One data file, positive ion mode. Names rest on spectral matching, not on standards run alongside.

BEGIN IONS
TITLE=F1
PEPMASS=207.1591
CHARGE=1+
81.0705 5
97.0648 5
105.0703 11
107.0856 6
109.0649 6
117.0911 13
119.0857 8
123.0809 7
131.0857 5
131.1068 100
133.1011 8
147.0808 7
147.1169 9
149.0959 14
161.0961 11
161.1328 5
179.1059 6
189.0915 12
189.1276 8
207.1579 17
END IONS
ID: Likely formula C10H22O4 ([M+H]+, ion C10H23O4+). Class: Organooxygen compounds. Estimated probability 0.96. Retention 4.9 min.
Assigned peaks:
- 207.1579: C10H23O4+ precursor
- 131.1068: C7H15O2+ loss of C3H8O2
- 123.0809: C8H11O+ loss of C2H12O3
- 119.0857: C9H11+ loss of CH12O4
- 117.0911: C6H13O2+ loss of C4H10O2
- 109.0649: C7H9O+ loss of C3H14O3
- 107.0856: C8H11+
- 105.0703: C8H9+
- 97.0648: C6H9O+
- 81.0705: C6H9+
Possible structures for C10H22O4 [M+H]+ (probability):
- COCC(C)OCC(C)OCC(C)O 16%
- 3-[3-(3-methoxypropoxy)propoxy]propan-1-ol, COCCCOCCCOCCCO 4%
- not listed 80%

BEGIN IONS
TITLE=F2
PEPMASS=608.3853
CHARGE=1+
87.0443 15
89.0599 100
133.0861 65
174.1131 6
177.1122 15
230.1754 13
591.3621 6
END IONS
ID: C26H54O14, [M+NH4]+: HO-PEG13-OH or an isomer (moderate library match). OCCOCCOCCOCCOCCOCCOCCOCCOCCOCCOCCOCCOCCO. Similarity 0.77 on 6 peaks. Retention 4.7 min.
Assigned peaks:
- 177.1122: C8H17O4+
- 133.0861: C6H13O3+
- 89.0599: C4H9O2+
- 87.0443: C4H7O2+

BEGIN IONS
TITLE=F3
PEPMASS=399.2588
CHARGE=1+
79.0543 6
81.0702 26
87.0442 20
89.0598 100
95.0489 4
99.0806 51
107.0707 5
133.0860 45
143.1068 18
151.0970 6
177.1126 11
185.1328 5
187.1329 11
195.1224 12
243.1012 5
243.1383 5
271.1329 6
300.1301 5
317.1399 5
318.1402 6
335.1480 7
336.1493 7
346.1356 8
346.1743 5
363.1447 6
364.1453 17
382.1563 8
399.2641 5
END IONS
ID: Likely formula C18H38O9 ([M+H]+, ion C18H39O9+). Estimated probability 0.94. Retention 4.8 min.
Assigned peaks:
- 399.2641: C18H39O9+ precursor
- 195.1224: C8H19O5+
- 187.1329: C10H19O3+
- 185.1328: C14H17+
- 177.1126: C8H17O4+
- 151.0970: C6H15O4+
- 143.1068: C8H15O2+
- 133.0860: C6H13O3+
- 107.0707: C4H11O3+
- 99.0806: C6H11O+
- 95.0489: C6H7O+
- 89.0598: C4H9O2+
- 87.0442: C4H7O2+
- 81.0702: C6H9+
- 79.0543: C6H7+

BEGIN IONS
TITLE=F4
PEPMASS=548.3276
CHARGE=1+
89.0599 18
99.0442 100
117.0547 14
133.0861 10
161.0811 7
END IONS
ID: Likely formula C23H46O13 ([M+NH4]+, ion C23H50NO13+). Estimated probability 0.96. Retention 4.6 min.
Assigned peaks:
- 161.0811: C7H13O4+
- 133.0861: C6H13O3+
- 117.0547: C5H9O3+
- 99.0442: C5H7O2+
- 89.0599: C4H9O2+
Possible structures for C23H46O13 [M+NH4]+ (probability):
- O=C(O)CCOCCOCCOCCOCCOCCOCCOCCOCCOCCOCCO 13%
- O=C(CCOCCOCCOCCOCCOCCOCCOCCOCCOCCO)OCCO (in silico) 8%
- not listed 79%

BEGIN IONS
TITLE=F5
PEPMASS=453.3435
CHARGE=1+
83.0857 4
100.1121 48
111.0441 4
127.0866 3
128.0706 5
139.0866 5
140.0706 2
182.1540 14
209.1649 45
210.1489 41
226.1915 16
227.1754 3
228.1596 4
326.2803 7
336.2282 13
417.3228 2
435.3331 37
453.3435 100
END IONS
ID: Ion formula C24H45N4O4+; adduct and structure open. Class: Lactams. Estimated probability 1.00. Retention 4.7 min.
Assigned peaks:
- 453.3435: C24H45N4O4+ precursor
- 435.3331: C24H43N4O3+ loss of H2O
- 417.3228: C24H41N4O2+ loss of 2 H2O
- 336.2282: C18H30N3O3+
- 326.2803: C18H36N3O2+
- 228.1596: C12H22NO3+
- 227.1754: C12H23N2O2+
- 226.1915: C12H24N3O+
- 210.1489: C12H20NO2+
- 209.1649: C12H21N2O+
- 182.1540: C11H20NO+
- 140.0706: C7H10NO2+
- 139.0866: C7H11N2O+
- 128.0706: C6H10NO2+
- 127.0866: C6H11N2O+
- 111.0441: C6H7O2+
- 100.1121: C6H14N+
- 83.0857: C6H11+

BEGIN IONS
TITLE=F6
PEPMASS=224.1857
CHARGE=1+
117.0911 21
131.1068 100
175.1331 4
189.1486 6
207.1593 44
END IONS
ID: Likely formula C10H22O4 ([M+NH4]+, ion C10H26NO4+). Class: Organooxygen compounds. Estimated probability 0.99. Retention 4.6 min.
Assigned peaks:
- 207.1593: C10H23O4+ loss of NH3
- 189.1486: C10H21O3+ loss of H2O + NH3
- 175.1331: C9H19O3+ loss of CH7NO
- 131.1068: C7H15O2+ loss of C3H11NO2
- 117.0911: C6H13O2+
Possible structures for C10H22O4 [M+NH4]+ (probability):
- COCC(C)OCC(C)OCC(C)O 8%
- 3-[3-(3-methoxypropoxy)propoxy]propan-1-ol, COCCCOCCCOCCCO 7%
- 1-[1-(2-methoxypropoxy)propan-2-yloxy]propan-2-ol, COC(C)COCC(C)OCC(C)O 7%
- 1-[2-(2-methoxypropoxy)propoxy]propan-2-ol, COC(C)COC(C)COCC(C)O 3%
- not listed 75%

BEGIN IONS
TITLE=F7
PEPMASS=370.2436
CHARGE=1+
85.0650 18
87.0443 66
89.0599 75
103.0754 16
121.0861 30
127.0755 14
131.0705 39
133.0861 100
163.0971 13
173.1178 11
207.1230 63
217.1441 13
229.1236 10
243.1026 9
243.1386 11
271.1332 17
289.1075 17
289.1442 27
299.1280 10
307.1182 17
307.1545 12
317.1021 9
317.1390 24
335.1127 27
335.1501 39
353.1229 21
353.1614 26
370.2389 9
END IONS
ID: Likely formula C16H32O8 ([M+NH4]+, ion C16H36NO8+). Estimated probability 0.96. Retention 4.9 min.
Assigned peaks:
- 207.1230: C9H19O5+
- 173.1178: C9H17O3+
- 163.0971: C7H15O4+
- 133.0861: C6H13O3+
- 131.0705: C6H11O3+
- 127.0755: C7H11O2+
- 121.0861: C5H13O3+
- 103.0754: C5H11O2+
- 89.0599: C4H9O2+
- 87.0443: C4H7O2+
- 85.0650: C5H9O+

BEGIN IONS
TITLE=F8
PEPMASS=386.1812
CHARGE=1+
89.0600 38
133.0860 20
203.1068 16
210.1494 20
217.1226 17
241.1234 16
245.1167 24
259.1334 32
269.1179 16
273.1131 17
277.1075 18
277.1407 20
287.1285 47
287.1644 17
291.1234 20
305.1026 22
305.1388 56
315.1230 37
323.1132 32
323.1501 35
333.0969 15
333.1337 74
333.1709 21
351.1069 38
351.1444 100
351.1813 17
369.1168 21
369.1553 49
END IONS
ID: Ion formula C18H28NO8+; adduct and structure open. Estimated probability 1.00. Retention 4.9 min.
Assigned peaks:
- 369.1553: C18H25O8+ loss of NH3
- 351.1444: C18H23O7+ loss of H2O + NH3
- 333.1337: C18H21O6+ loss of 2 H2O + NH3
- 323.1501: C17H23O6+ loss of CH5NO2
- 323.1132: C16H19O7+ loss of C2H9NO
- 315.1230: C18H19O5+ loss of H9NO3
- 305.1388: C17H21O5+ loss of CH7NO3
- 305.1026: C16H17O6+ loss of C2H11NO2
- 291.1234: C16H19O5+ loss of C2H9NO3
- 287.1285: C17H19O4+ loss of CH9NO4
- 277.1075: C15H17O5+
- 273.1131: C16H17O4+
- 269.1179: C17H17O3+
- 259.1334: C16H19O3+
- 245.1167: C15H17O3+
- 241.1234: C16H17O2+
- 217.1226: C14H17O2+
- 210.1494: C12H20NO2+
- 203.1068: C13H15O2+
- 133.0860: C6H13O3+
- 89.0600: C4H9O2+

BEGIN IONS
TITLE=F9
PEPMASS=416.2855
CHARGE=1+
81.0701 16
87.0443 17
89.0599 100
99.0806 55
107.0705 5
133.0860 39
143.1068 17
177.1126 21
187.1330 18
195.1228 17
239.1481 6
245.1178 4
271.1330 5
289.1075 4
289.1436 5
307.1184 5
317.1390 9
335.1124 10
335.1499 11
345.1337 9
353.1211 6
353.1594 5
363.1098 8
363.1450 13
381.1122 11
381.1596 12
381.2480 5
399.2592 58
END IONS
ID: Likely formula C18H38O9 ([M+NH4]+, ion C18H42NO9+). Estimated probability 0.99. Retention 4.7 min.
Assigned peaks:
- 399.2592: C18H39O9+ loss of NH3
- 381.2480: C18H37O8+ loss of H2O + NH3
- 239.1481: C10H23O6+
- 195.1228: C8H19O5+
- 187.1330: C10H19O3+
- 177.1126: C8H17O4+
- 143.1068: C8H15O2+
- 133.0860: C6H13O3+
- 107.0705: C4H11O3+
- 99.0806: C6H11O+
- 89.0599: C4H9O2+
- 87.0443: C4H7O2+
- 81.0701: C6H9+

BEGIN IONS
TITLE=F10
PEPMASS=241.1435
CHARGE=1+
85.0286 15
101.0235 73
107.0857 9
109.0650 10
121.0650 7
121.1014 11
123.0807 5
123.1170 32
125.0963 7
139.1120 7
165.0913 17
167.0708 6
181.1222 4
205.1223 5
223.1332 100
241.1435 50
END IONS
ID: Likely formula C13H20O4 ([M+H]+, ion C13H21O4+). Estimated probability 0.95. Retention 4.5 min.
Assigned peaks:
- 241.1435: C13H21O4+ precursor
- 223.1332: C13H19O3+ loss of H2O
- 205.1223: C13H17O2+ loss of 2 H2O
- 181.1222: C11H17O2+ loss of C2H4O2
- 167.0708: C9H11O3+ loss of C4H10O
- 165.0913: C10H13O2+ loss of C3H8O2
- 139.1120: C9H15O+
- 125.0963: C8H13O+
- 123.1170: C9H15+
- 123.0807: C8H11O+
- 121.1014: C9H13+
- 121.0650: C8H9O+
- 109.0650: C7H9O+
- 107.0857: C8H11+
- 101.0235: C4H5O3+
- 85.0286: C4H5O2+

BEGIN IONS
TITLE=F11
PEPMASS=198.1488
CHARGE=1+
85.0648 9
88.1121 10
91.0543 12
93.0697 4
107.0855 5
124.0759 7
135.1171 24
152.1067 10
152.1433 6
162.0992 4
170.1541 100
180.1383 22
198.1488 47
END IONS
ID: Ion formula C11H20NO2+; adduct and structure open. Estimated probability 0.99. Retention 4.9 min.
Assigned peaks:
- 198.1488: C11H20NO2+ precursor
- 180.1383: C11H18NO+ loss of H2O
- 170.1541: C10H20NO+ loss of CO
- 152.1433: C10H18N+ loss of CH2O2
- 152.1067: C9H14NO+ loss of C2H6O
- 135.1171: C10H15+ loss of CH5NO2
- 124.0759: C7H10NO+ loss of C4H10O
- 107.0855: C8H11+ loss of C3H9NO2
- 93.0697: C7H9+
- 91.0543: C7H7+
- 88.1121: C5H14N+
- 85.0648: C5H9O+

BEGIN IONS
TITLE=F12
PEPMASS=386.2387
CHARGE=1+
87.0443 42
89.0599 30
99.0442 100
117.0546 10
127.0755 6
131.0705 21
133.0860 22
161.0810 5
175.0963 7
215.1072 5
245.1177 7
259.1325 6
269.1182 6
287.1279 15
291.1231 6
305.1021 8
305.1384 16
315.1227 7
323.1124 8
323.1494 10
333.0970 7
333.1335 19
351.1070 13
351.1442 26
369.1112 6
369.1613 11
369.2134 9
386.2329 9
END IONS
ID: Likely formula C16H32O9 ([M+NH4]+, ion C16H36NO9+). Estimated probability 0.96. Retention 4.5 min.
Assigned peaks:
- 369.2134: C16H33O9+ loss of NH3
- 175.0963: C8H15O4+
- 161.0810: C7H13O4+
- 133.0860: C6H13O3+
- 131.0705: C6H11O3+
- 127.0755: C7H11O2+
- 117.0546: C5H9O3+
- 99.0442: C5H7O2+
- 89.0599: C4H9O2+
- 87.0443: C4H7O2+

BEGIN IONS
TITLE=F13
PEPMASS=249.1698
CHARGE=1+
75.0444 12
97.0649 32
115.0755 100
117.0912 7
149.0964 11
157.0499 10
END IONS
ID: Likely formula C12H24O5 ([M+H]+, ion C12H25O5+). Estimated probability 0.99. Retention 4.6 min.
Assigned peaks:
- 149.0964: C10H13O+
- 117.0912: C6H13O2+
- 115.0755: C6H11O2+
- 97.0649: C6H9O+
- 75.0444: C3H7O2+

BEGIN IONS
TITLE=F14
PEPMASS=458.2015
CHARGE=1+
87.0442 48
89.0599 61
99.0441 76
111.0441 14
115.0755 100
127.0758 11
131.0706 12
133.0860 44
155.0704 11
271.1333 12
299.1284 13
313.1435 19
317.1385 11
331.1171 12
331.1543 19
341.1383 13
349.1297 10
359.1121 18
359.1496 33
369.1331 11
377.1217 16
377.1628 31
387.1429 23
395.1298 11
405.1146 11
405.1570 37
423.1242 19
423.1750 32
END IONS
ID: Likely formula C21H28O10 ([M+NH4]+, ion C21H32NO10+). Estimated probability 0.94. Retention 4.9 min.
Assigned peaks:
- 387.1429: C21H23O7+ loss of H9NO3
- 369.1331: C21H21O6+ loss of H11NO4
- 359.1496: C20H23O6+ loss of CH9NO4
- 359.1121: C19H19O7+ loss of C2H13NO3
- 349.1297: C18H21O7+
- 341.1383: C20H21O5+
- 331.1543: C19H23O5+
- 331.1171: C18H19O6+
- 317.1385: C18H21O5+
- 313.1435: C19H21O4+
- 299.1284: C18H19O4+
- 155.0704: C8H11O3+
- 133.0860: C6H13O3+
- 131.0706: C6H11O3+
- 127.0758: C7H11O2+
- 115.0755: C6H11O2+
- 111.0441: C6H7O2+
- 99.0441: C5H7O2+
- 89.0599: C4H9O2+
- 87.0442: C4H7O2+

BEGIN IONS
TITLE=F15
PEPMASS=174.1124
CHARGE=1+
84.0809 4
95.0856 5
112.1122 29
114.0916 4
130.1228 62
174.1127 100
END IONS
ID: Ion formula C8H16NO3+; adduct and structure open. Possibly formed in the source. Estimated probability 1.00. Retention 4.7 min.
Assigned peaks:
- 174.1127: C8H16NO3+ precursor
- 130.1228: C7H16NO+ loss of CO2
- 114.0916: C6H12NO+ loss of C2H4O2
- 112.1122: C7H14N+ loss of CH2O3
- 95.0856: C7H11+ loss of CH5NO3
- 84.0809: C5H10N+ loss of C3H6O3

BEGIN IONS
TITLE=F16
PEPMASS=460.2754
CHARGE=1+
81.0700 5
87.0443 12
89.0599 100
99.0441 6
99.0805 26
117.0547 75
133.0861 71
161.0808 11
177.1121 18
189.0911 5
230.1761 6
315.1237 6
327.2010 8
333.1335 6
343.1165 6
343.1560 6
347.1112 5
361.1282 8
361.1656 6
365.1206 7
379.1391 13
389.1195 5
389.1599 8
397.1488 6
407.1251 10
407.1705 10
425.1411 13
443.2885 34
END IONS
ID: Likely formula C19H38O11 ([M+NH4]+, ion C19H42NO11+). Class: Carboxylic acids and derivatives. Estimated probability 0.95. Retention 4.6 min.
Assigned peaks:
- 327.2010: C14H31O8+
- 230.1761: C12H24NO3+
- 189.0911: C12H13O2+
- 177.1121: C8H17O4+
- 161.0808: C7H13O4+
- 133.0861: C6H13O3+
- 117.0547: C5H9O3+
- 99.0805: C6H11O+
- 99.0441: C5H7O2+
- 89.0599: C4H9O2+
- 87.0443: C4H7O2+
- 81.0700: C6H9+
Possible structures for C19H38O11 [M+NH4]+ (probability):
- COC(=O)COCCOCCOCCOCCOCCOCCOCCOCCO 22%
- O=C(O)CCOCCOCCOCCOCCOCCOCCOCCOCCO 7%
- not listed 71%

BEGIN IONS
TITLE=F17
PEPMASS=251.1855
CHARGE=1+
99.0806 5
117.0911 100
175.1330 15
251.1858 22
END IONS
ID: Likely formula C12H26O5 ([M+H]+, ion C12H27O5+). Class: Organooxygen compounds. Estimated probability 1.00. Retention 4.5 min.
Assigned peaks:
- 251.1858: C12H27O5+ precursor
- 175.1330: C9H19O3+ loss of C3H8O2
- 117.0911: C6H13O2+
- 99.0806: C6H11O+
Possible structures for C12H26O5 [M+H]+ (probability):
- CC(O)COCC(C)OC(C)COCC(C)O 29%
- Tetrapropylene glycol, CC(O)COC(C)COC(C)COC(C)CO 18%
- CC(O)COC(C)COCC(C)OCC(C)O 17%
- 1-[2-[2-(2-hydroxypropoxy)propoxy]propoxy]propan-2-ol, CC(O)COCC(C)OCC(C)OCC(C)O 9%
- 3-[3-[3-(3-hydroxypropoxy)propoxy]propoxy]propan-1-ol, OCCCOCCCOCCCOCCCO 9%
- not listed 18%

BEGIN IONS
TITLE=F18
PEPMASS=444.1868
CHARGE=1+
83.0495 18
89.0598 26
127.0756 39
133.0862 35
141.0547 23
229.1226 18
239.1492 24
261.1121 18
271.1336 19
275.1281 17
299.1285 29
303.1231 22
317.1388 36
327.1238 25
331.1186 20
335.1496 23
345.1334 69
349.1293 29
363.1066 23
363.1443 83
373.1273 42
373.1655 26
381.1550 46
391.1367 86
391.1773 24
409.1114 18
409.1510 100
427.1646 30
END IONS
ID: Likely formula C20H26O10 ([M+NH4]+, ion C20H30NO10+). Estimated probability 0.95. Retention 4.6 min.
Assigned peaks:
- 409.1510: C20H25O9+ loss of H2O + NH3
- 381.1550: C19H25O8+ loss of CH5NO2
- 373.1273: C20H21O7+ loss of H9NO3
- 363.1443: C19H23O7+ loss of CH7NO3
- 363.1066: C18H19O8+ loss of C2H11NO2
- 349.1293: C18H21O7+ loss of C2H9NO3
- 345.1334: C19H21O6+ loss of CH9NO4
- 335.1496: C18H23O6+
- 331.1186: C18H19O6+
- 327.1238: C19H19O5+
- 317.1388: C18H21O5+
- 303.1231: C17H19O5+
- 299.1285: C18H19O4+
- 275.1281: C16H19O4+
- 271.1336: C17H19O3+
- 261.1121: C15H17O4+
- 239.1492: C10H23O6+
- 229.1226: C15H17O2+
- 141.0547: C7H9O3+
- 133.0862: C6H13O3+
- 127.0756: C7H11O2+
- 89.0598: C4H9O2+
- 83.0495: C5H7O+

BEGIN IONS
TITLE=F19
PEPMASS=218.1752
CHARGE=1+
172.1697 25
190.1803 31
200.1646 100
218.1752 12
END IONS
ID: Likely formula C11H23NO3 ([M+H]+, ion C11H24NO3+). Estimated probability 0.97. Retention 4.6 min.
Assigned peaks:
- 218.1752: C11H24NO3+ precursor
- 200.1646: C11H22NO2+ loss of H2O
- 190.1803: C10H24NO2+ loss of CO
- 172.1697: C10H22NO+ loss of CH2O2
Possible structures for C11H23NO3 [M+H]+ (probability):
- CCCCCCCC(O)C(CO)NC=O (in silico) 22%
- not listed 78%

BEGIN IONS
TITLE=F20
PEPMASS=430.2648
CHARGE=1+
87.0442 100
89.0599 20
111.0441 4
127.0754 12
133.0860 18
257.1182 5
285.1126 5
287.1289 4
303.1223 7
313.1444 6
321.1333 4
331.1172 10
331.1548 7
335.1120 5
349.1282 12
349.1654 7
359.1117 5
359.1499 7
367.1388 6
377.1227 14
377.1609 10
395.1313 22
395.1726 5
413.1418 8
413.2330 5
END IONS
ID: Likely formula C18H36O10 ([M+NH4]+, ion C18H40NO10+). Estimated probability 0.96. Retention 4.6 min.
Assigned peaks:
- 133.0860: C6H13O3+
- 127.0754: C7H11O2+
- 111.0441: C6H7O2+
- 89.0599: C4H9O2+
- 87.0442: C4H7O2+

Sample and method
Source given for the study: environmental samples
Mass spectrometer: Q Exactive
Material: reef water dissolved organic matter
Setting: coral reef
Dataset: Moorea2021 Diel PearlJam Recharge
MassIVE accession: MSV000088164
